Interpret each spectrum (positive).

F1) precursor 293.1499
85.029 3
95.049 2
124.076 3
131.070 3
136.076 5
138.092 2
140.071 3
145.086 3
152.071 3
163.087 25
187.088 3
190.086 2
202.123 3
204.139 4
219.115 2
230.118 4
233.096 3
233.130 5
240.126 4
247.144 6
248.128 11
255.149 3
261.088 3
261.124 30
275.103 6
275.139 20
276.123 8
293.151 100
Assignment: Composition C15H21N2O4+; not identified further. Elutes at 3.5 min.
Assigned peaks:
85.029: C4H5O2+
95.049: C6H7O+ loss of C9H14N2O3
124.076: C7H10NO+ loss of C8H11NO3
131.070: C6H11O3+ loss of C9H10N2O
136.076: C8H10NO+ loss of C7H11NO3
138.092: C8H12NO+ loss of C7H9NO3
140.071: C7H10NO2+ loss of C8H11NO2
145.086: C7H13O3+ loss of C8H8N2O
152.071: C8H10NO2+ loss of C7H11NO2
163.087: C9H11N2O+ loss of C6H10O3
187.088: C11H11N2O+ loss of C4H10O3
190.086: C11H12NO2+ loss of C4H9NO2
202.123: C13H16NO+ loss of C2H5NO3
204.139: C13H18NO+ loss of C2H3NO3
230.118: C14H16NO2+ loss of CH5NO2
240.126: C15H16N2O+•
247.144: C14H19N2O2+ loss of CH2O2
248.128: C14H18NO3+ loss of CH3NO
261.124: C14H17N2O3+ loss of CH4O
275.139: C15H19N2O3+ loss of H2O
276.123: C15H18NO4+ loss of NH3
293.151: precursor

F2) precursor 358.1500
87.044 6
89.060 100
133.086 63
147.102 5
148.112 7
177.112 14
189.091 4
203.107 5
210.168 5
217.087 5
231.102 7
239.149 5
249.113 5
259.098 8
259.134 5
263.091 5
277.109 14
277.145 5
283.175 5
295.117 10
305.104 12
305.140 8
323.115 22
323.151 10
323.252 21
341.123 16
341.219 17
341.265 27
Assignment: Likely formula C16H20O8 ([M+NH4]+, ion C16H24NO8+). Elutes at 3.6 min.
Assigned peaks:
87.044: C4H7O2+
89.060: C4H9O2+
133.086: C6H13O3+
147.102: C7H15O3+
177.112: C8H17O4+ loss of C8H7NO4
189.091: C12H13O2+ loss of C4H11NO6
203.107: C13H15O2+ loss of C3H9NO6
217.087: C13H13O3+ loss of C3H11NO5
231.102: C14H15O3+ loss of C2H9NO5
249.113: C14H17O4+ loss of C2H7NO4
263.091: C14H15O5+ loss of C2H9NO3
295.117: C15H19O6+ loss of CH5NO2
341.123: C16H21O8+ loss of NH3

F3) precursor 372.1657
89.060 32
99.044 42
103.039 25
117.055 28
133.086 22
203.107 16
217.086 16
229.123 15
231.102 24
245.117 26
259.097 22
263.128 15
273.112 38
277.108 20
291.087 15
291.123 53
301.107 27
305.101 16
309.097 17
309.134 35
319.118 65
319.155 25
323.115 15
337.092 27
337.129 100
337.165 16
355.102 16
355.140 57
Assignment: Likely formula C17H22O8 ([M+NH4]+, ion C17H26NO8+). Elutes at 3.6 min.
Assigned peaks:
89.060: C4H9O2+
99.044: C5H7O2+
103.039: C4H7O3+
117.055: C5H9O3+
133.086: C6H13O3+
203.107: C13H15O2+ loss of C4H11NO6
229.123: C15H17O2+ loss of C2H9NO6
231.102: C14H15O3+ loss of C3H11NO5
245.117: C15H17O3+ loss of C2H9NO5
259.097: C15H15O4+ loss of C2H11NO4
263.128: C15H19O4+ loss of C2H7NO4
273.112: C16H17O4+ loss of CH9NO4
277.108: C15H17O5+ loss of C2H9NO3
291.087: C15H15O6+ loss of C2H11NO2
291.123: C16H19O5+ loss of CH7NO3
301.107: C17H17O5+ loss of H9NO3
309.097: C15H17O7+ loss of C2H9NO
309.134: C16H21O6+ loss of CH5NO2
319.118: C17H19O6+ loss of 2 H2O + NH3
337.129: C17H21O7+ loss of H2O + NH3
355.140: C17H23O8+ loss of NH3

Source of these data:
Source given for the study: Ocean Environmental Samples
Instrument: Q Exactive
Study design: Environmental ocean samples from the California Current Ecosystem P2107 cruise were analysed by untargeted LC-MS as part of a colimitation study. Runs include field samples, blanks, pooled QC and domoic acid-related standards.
Method: Q Exactive
Title: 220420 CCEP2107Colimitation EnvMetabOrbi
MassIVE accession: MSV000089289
